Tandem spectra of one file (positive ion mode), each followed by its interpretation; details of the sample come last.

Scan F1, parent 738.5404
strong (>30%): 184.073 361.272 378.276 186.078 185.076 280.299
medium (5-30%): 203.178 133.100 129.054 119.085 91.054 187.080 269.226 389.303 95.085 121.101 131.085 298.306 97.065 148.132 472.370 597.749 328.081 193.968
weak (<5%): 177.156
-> Lipid: PC O-34:5 (C42H76NO7P, [M+H]+). Elutes at 2667 s.
Peak formulas, by exact mass: 91.054: C7H7+ | 95.085: C7H11+ | 97.065: C6H9O+ | 119.085: C9H11+ | 121.101: C9H13+ | 129.054: C6H9O3+ | 131.085: C10H11+ | 133.100: C10H13+ | 148.132: C7H18NO2+ | 184.073: C5H15NO4P+ | 186.078: C8H12NO4+ | 203.178: C15H23+ | 269.226: C20H29+ | 280.299: C19H38N+ | 298.306: C19H40NO+ | 361.272: C23H37O3+ | 389.303: C25H41O3+

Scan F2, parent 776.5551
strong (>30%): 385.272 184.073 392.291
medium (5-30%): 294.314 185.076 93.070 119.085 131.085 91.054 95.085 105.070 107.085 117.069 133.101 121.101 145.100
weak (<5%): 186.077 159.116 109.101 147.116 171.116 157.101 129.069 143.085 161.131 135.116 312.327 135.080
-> The ion is C45H79NO7P+. Likely class: Glycerophospholipids. Elutes at 2849 s.
Peak formulas, by exact mass: 91.054: C7H7+ | 93.070: C7H9+ | 95.085: C7H11+ | 105.070: C8H9+ | 107.085: C8H11+ | 117.069: C9H9+ | 119.085: C9H11+ | 121.101: C9H13+ | 131.085: C10H11+ | 133.101: C10H13+ | 145.100: C11H13+ | 184.073: C5H15NO4P+ | 294.314: C20H40N+

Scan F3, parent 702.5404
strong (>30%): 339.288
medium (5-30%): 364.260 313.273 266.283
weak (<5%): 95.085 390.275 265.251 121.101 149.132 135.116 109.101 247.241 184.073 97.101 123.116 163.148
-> Likely formula C39H76NO7P ([M+H]+, ion C39H77NO7P+). Likely class: Glycerophospholipids. Elutes at 2865 s.
Peak formulas, by exact mass: 266.283: C18H36N+ | 313.273: C19H37O3+ | 339.288: C21H39O3+

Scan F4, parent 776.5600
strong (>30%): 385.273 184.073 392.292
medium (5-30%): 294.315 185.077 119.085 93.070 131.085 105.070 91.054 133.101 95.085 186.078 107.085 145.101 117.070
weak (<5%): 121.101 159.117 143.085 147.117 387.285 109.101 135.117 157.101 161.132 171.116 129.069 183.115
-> The ion is C45H79NO7P+. Elutes at 2911 s.
Peak formulas, by exact mass: 91.054: C7H7+ | 93.070: C7H9+ | 95.085: C7H11+ | 105.070: C8H9+ | 107.085: C8H11+ | 117.070: C9H9+ | 119.085: C9H11+ | 121.101: C9H13+ | 131.085: C10H11+ | 133.101: C10H13+ | 145.101: C11H13+ | 184.073: C5H15NO4P+ | 294.315: C20H40N+

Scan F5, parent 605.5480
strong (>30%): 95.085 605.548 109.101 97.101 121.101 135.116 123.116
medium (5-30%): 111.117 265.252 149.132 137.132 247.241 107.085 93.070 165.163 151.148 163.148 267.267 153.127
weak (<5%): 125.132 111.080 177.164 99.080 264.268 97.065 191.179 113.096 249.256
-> Likely formula C39H74O5 ([M+H-H2O]+, ion C39H73O4+). Likely class: Glycerolipids. Elutes at 3008 s.
Peak formulas, by exact mass: 93.070: C7H9+ | 95.085: C7H11+ | 97.101: C7H13+ | 107.085: C8H11+ | 109.101: C8H13+ | 111.117: C8H15+ | 121.101: C9H13+ | 123.116: C9H15+ | 135.116: C10H15+ | 137.132: C10H17+ | 149.132: C11H17+ | 151.148: C11H19+ | 153.127: C10H17O+ | 163.148: C12H19+ | 165.163: C12H21+ | 247.241: C18H31+ | 265.252: C18H33O+ | 267.267: C18H35O+ | 605.548: precursor

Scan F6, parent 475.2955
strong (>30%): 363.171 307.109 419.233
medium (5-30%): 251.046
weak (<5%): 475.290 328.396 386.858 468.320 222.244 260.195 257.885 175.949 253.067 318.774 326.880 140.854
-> Likely formula C28H43O4P ([M+H]+, ion C28H44O4P+). Elutes at 3060 s.
Structure candidates for C28H43O4P [M+H]+, most likely first: 36% bis(2,4-ditert-butylphenyl) hydrogen phosphate, CC(C)(C)c1ccc(OP(=O)(O)Oc2ccc(C(C)(C)C)cc2C(C)(C)C)c(C(C)(C)C)c1 | 64% none of these
Peak formulas, by exact mass: 307.109: C16H20O4P+ | 363.171: C20H28O4P+ | 419.233: C24H36O4P+ (C4H8 lost)

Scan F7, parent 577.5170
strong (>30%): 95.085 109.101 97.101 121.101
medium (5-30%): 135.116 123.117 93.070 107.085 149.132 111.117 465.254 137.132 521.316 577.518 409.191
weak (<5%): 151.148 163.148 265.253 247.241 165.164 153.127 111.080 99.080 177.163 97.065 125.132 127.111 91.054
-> The ion is C37H69O4+. Elutes at 3085 s.
Peak formulas, by exact mass: 93.070: C7H9+ | 95.085: C7H11+ | 97.101: C7H13+ | 107.085: C8H11+ | 109.101: C8H13+ | 111.117: C8H15+ | 121.101: C9H13+ | 123.117: C9H15+ | 135.116: C10H15+ | 137.132: C10H17+ | 149.132: C11H17+ | 151.148: C11H19+ | 163.148: C12H19+ | 265.253: C18H33O+ | 577.518: precursor

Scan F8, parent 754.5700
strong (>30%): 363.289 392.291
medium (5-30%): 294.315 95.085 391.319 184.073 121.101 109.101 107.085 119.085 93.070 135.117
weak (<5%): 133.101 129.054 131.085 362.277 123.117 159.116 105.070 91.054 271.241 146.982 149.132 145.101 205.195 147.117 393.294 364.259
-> The ion is C43H81NO7P+. Likely class: Glycerophospholipids. Elutes at 3111 s.
Peak formulas, by exact mass: 93.070: C7H9+ | 95.085: C7H11+ | 107.085: C8H11+ | 109.101: C8H13+ | 119.085: C9H11+ | 121.101: C9H13+ | 129.054: C6H9O3+ | 131.085: C10H11+ | 133.101: C10H13+ | 135.117: C10H15+ | 184.073: C5H15NO4P+ | 294.315: C20H40N+ | 362.277: C19H41NO3P+ | 363.289: C23H39O3+ | 391.319: C25H43O3+

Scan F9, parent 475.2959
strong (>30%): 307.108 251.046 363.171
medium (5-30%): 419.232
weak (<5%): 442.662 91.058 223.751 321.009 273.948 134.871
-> Likely formula C28H43O4P ([M+H]+, ion C28H44O4P+). Elutes at 3119 s.
Structure candidates for C28H43O4P [M+H]+, most likely first: 36% bis(2,4-ditert-butylphenyl) hydrogen phosphate, CC(C)(C)c1ccc(OP(=O)(O)Oc2ccc(C(C)(C)C)cc2C(C)(C)C)c(C(C)(C)C)c1 | 64% none of these
Peak formulas, by exact mass: 307.108: C16H20O4P+ | 363.171: C20H28O4P+ | 419.232: C24H36O4P+ (C4H8 lost)

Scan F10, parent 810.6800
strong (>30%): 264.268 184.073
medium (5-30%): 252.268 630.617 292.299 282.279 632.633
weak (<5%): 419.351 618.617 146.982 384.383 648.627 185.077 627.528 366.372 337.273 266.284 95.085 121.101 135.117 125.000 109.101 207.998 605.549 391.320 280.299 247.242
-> Lipid: HexCer 18:1;O2/24:1 (C48H91NO8, [M+H]+). Double-bond positions are not determined. Elutes at 3475 s.
Peak formulas, by exact mass: 252.268: C17H34N+ | 264.268: C18H34N+ | 282.279: C18H36NO+ | 292.299: C20H38N+ | 630.617: C42H80NO2+ | 632.633: C42H82NO2+

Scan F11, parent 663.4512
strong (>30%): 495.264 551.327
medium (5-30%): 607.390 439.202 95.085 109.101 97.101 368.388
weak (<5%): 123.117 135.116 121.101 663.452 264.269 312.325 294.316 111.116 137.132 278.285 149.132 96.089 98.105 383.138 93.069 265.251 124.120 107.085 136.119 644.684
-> Formula C42H63O4P, ion [M+H]+. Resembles Tris(2,4-di-tert-butylphenyl)phosphate (CC(C)(C)c1cc(C(C)(C)C)ccc1OP(=O)(Oc1ccc(C(C)(C)C)cc1C(C)(C)C)Oc1ccc(C(C)(C)C)cc1C(C)(C)C) but not peak for peak; possibly an isomer. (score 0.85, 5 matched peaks). Elutes at 3499 s.
Peak formulas, by exact mass: 383.138: C22H24O4P+ | 439.202: C26H32O4P+ | 495.264: C30H40O4P+ | 551.327: C34H48O4P+ | 607.390: C38H56O4P+ (C4H8 lost) | 663.452: precursor

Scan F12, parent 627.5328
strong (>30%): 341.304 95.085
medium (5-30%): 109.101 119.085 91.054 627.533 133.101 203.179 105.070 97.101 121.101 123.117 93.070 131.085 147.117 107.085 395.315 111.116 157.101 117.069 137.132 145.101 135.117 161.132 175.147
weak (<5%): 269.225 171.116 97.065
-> Likely formula C41H72O5 ([M+H-H2O]+, ion C41H71O4+). Elutes at 3678 s.
Peak formulas, by exact mass: 91.054: C7H7+ | 93.070: C7H9+ | 95.085: C7H11+ | 97.065: C6H9O+ | 97.101: C7H13+ | 105.070: C8H9+ | 107.085: C8H11+ | 109.101: C8H13+ | 111.116: C8H15+ | 117.069: C9H9+ | 119.085: C9H11+ | 121.101: C9H13+ | 123.117: C9H15+ | 131.085: C10H11+ | 133.101: C10H13+ | 135.117: C10H15+ | 137.132: C10H17+ | 145.101: C11H13+ | 147.117: C11H15+ | 157.101: C12H13+ | 161.132: C12H17+ | 171.116: C13H15+ | 175.147: C13H19+ | 203.179: C15H23+ | 269.225: C20H29+ | 341.304: C21H41O3+ | 395.315: C24H43O4+ | 627.533: precursor

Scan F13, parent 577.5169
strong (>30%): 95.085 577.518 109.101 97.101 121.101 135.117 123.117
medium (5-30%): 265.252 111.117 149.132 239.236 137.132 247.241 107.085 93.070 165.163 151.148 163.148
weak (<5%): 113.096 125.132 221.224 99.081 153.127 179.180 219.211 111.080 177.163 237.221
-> The ion is C37H69O4+. Elutes at 3680 s.
Peak formulas, by exact mass: 93.070: C7H9+ | 95.085: C7H11+ | 97.101: C7H13+ | 107.085: C8H11+ | 109.101: C8H13+ | 111.117: C8H15+ | 113.096: C7H13O+ | 121.101: C9H13+ | 123.117: C9H15+ | 125.132: C9H17+ | 135.117: C10H15+ | 137.132: C10H17+ | 149.132: C11H17+ | 151.148: C11H19+ | 163.148: C12H19+ | 165.163: C12H21+ | 239.236: C16H31O+ | 247.241: C18H31+ | 265.252: C18H33O+ | 577.518: precursor

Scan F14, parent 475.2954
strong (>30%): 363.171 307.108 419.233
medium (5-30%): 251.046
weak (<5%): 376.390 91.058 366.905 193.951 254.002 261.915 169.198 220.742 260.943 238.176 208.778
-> Likely formula C28H43O4P ([M+H]+, ion C28H44O4P+). Elutes at 3681 s.
Structure candidates for C28H43O4P [M+H]+, most likely first: 36% bis(2,4-ditert-butylphenyl) hydrogen phosphate, CC(C)(C)c1ccc(OP(=O)(O)Oc2ccc(C(C)(C)C)cc2C(C)(C)C)c(C(C)(C)C)c1 | 64% none of these
Peak formulas, by exact mass: 307.108: C16H20O4P+ | 363.171: C20H28O4P+ | 419.233: C24H36O4P+ (C4H8 lost)

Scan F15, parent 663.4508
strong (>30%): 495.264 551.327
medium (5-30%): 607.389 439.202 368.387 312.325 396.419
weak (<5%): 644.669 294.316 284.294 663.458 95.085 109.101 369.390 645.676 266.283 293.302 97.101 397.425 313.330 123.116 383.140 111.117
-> Putatively Tris(2,4-di-tert-butylphenyl)phosphate (C42H63O4P, [M+H]+): CC(C)(C)c1cc(C(C)(C)C)ccc1OP(=O)(Oc1ccc(C(C)(C)C)cc1C(C)(C)C)Oc1ccc(C(C)(C)C)cc1C(C)(C)C. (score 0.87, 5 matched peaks). Elutes at 3822 s.
Peak formulas, by exact mass: 383.140: C22H24O4P+ | 439.202: C26H32O4P+ | 495.264: C30H40O4P+ | 551.327: C34H48O4P+ | 607.389: C38H56O4P+ (C4H8 lost) | 663.458: precursor

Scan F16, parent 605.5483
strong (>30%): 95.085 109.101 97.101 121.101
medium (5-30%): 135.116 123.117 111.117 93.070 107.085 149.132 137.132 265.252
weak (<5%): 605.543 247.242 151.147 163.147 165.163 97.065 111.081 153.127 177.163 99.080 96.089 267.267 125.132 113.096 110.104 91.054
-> Likely formula C39H74O5 ([M+H-H2O]+, ion C39H73O4+). Likely class: Glycerolipids. Elutes at 3919 s.
Peak formulas, by exact mass: 93.070: C7H9+ | 95.085: C7H11+ | 97.101: C7H13+ | 107.085: C8H11+ | 109.101: C8H13+ | 111.117: C8H15+ | 121.101: C9H13+ | 123.117: C9H15+ | 135.116: C10H15+ | 137.132: C10H17+ | 149.132: C11H17+ | 151.147: C11H19+ | 163.147: C12H19+ | 247.242: C18H31+ | 265.252: C18H33O+ | 605.543: precursor

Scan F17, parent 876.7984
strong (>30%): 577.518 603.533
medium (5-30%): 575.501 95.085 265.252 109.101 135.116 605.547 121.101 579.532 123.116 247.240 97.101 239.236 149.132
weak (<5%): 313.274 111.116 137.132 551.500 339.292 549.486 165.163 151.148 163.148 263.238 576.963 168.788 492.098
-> [M+NH4]+ of TG 52:2, C55H102O6 (rule-based lipid annotation). Elutes at 4158 s.
Peak formulas, by exact mass: 95.085: C7H11+ | 97.101: C7H13+ | 109.101: C8H13+ | 111.116: C8H15+ | 121.101: C9H13+ | 123.116: C9H15+ | 135.116: C10H15+ | 149.132: C11H17+ | 239.236: C16H31O+ | 247.240: C18H31+ | 265.252: C18H33O+ | 313.274: C19H37O3+ | 575.501: C37H67O4+ | 577.518: C37H69O4+ | 579.532: C37H71O4+ | 603.533: C39H71O4+ | 605.547: C39H73O4+

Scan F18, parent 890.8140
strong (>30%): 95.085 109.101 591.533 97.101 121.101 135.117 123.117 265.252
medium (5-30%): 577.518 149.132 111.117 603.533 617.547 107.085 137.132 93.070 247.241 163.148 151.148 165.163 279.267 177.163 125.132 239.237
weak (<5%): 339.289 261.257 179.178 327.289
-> [M+NH4]+ of TG 53:2, C56H104O6 (rule-based lipid annotation). Elutes at 4160 s.
Peak formulas, by exact mass: 93.070: C7H9+ | 95.085: C7H11+ | 97.101: C7H13+ | 107.085: C8H11+ | 109.101: C8H13+ | 111.117: C8H15+ | 121.101: C9H13+ | 123.117: C9H15+ | 125.132: C9H17+ | 135.117: C10H15+ | 137.132: C10H17+ | 149.132: C11H17+ | 151.148: C11H19+ | 163.148: C12H19+ | 165.163: C12H21+ | 177.163: C13H21+ | 179.178: C13H23+ | 239.237: C16H31O+ | 247.241: C18H31+ | 261.257: C19H33+ | 265.252: C18H33O+ | 279.267: C19H35O+ | 339.289: C21H39O3+ | 577.518: C37H69O4+ | 591.533: C38H71O4+ | 603.533: C39H71O4+ | 617.547: C40H73O4+

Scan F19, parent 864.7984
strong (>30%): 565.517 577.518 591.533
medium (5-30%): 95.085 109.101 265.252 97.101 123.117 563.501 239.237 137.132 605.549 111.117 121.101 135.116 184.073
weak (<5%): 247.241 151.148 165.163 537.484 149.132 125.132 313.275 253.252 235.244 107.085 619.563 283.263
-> [M+NH4]+ of TG 51:1, C54H102O6 (rule-based lipid annotation). Elutes at 4162 s.
Peak formulas, by exact mass: 95.085: C7H11+ | 97.101: C7H13+ | 109.101: C8H13+ | 111.117: C8H15+ | 121.101: C9H13+ | 123.117: C9H15+ | 135.116: C10H15+ | 137.132: C10H17+ | 239.237: C16H31O+ | 247.241: C18H31+ | 265.252: C18H33O+ | 563.501: C36H67O4+ | 565.517: C36H69O4+ | 577.518: C37H69O4+ | 591.533: C38H71O4+ | 605.549: C39H73O4+

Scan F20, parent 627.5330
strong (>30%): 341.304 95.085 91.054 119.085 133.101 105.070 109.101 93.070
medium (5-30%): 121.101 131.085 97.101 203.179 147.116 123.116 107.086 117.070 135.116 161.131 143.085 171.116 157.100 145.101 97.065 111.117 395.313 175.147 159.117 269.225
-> Likely formula C41H72O5 ([M+H-H2O]+, ion C41H71O4+). Elutes at 4384 s.
Peak formulas, by exact mass: 91.054: C7H7+ | 93.070: C7H9+ | 95.085: C7H11+ | 97.065: C6H9O+ | 97.101: C7H13+ | 105.070: C8H9+ | 107.086: C8H11+ | 109.101: C8H13+ | 111.117: C8H15+ | 117.070: C9H9+ | 119.085: C9H11+ | 121.101: C9H13+ | 123.116: C9H15+ | 131.085: C10H11+ | 133.101: C10H13+ | 135.116: C10H15+ | 143.085: C11H11+ | 145.101: C11H13+ | 147.116: C11H15+ | 157.100: C12H13+ | 159.117: C12H15+ | 161.131: C12H17+ | 171.116: C13H15+ | 175.147: C13H19+ | 203.179: C15H23+ | 269.225: C20H29+ | 341.304: C21H41O3+ | 395.313: C24H43O4+

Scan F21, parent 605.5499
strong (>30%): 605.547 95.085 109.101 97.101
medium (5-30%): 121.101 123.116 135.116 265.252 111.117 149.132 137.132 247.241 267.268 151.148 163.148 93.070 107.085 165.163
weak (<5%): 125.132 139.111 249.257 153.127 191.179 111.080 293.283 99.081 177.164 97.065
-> Likely formula C39H74O5 ([M+H-H2O]+, ion C39H73O4+). Elutes at 4385 s.
Peak formulas, by exact mass: 93.070: C7H9+ | 95.085: C7H11+ | 97.101: C7H13+ | 107.085: C8H11+ | 109.101: C8H13+ | 111.117: C8H15+ | 121.101: C9H13+ | 123.116: C9H15+ | 125.132: C9H17+ | 135.116: C10H15+ | 137.132: C10H17+ | 149.132: C11H17+ | 151.148: C11H19+ | 163.148: C12H19+ | 165.163: C12H21+ | 247.241: C18H31+ | 265.252: C18H33O+ | 267.268: C18H35O+ | 605.547: precursor

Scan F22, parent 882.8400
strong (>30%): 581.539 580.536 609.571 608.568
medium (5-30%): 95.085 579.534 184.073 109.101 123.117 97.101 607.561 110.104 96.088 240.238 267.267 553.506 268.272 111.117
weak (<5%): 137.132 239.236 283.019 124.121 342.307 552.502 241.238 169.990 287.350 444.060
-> The ion is best explained as C55H112NO6+. Elutes at 4386 s.
Peak formulas, by exact mass: 95.085: C7H11+ | 97.101: C7H13+ | 109.101: C8H13+ | 111.117: C8H15+ | 123.117: C9H15+ | 137.132: C10H17+ | 239.236: C16H31O+ | 267.267: C18H35O+

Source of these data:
Source: Homo sapiens
Acquired on: LTQ Orbitrap Velos
Preparation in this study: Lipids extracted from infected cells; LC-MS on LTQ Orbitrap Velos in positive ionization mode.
Sample metadata: strain: 2B4; dose: MOI 5; material: cells; treatment: mock infection; method: lipidomics, positive ionization, LTQ Orbitrap Velos; time: 60 h post-infection
Study: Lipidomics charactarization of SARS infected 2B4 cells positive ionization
Tags: proteomics
Repository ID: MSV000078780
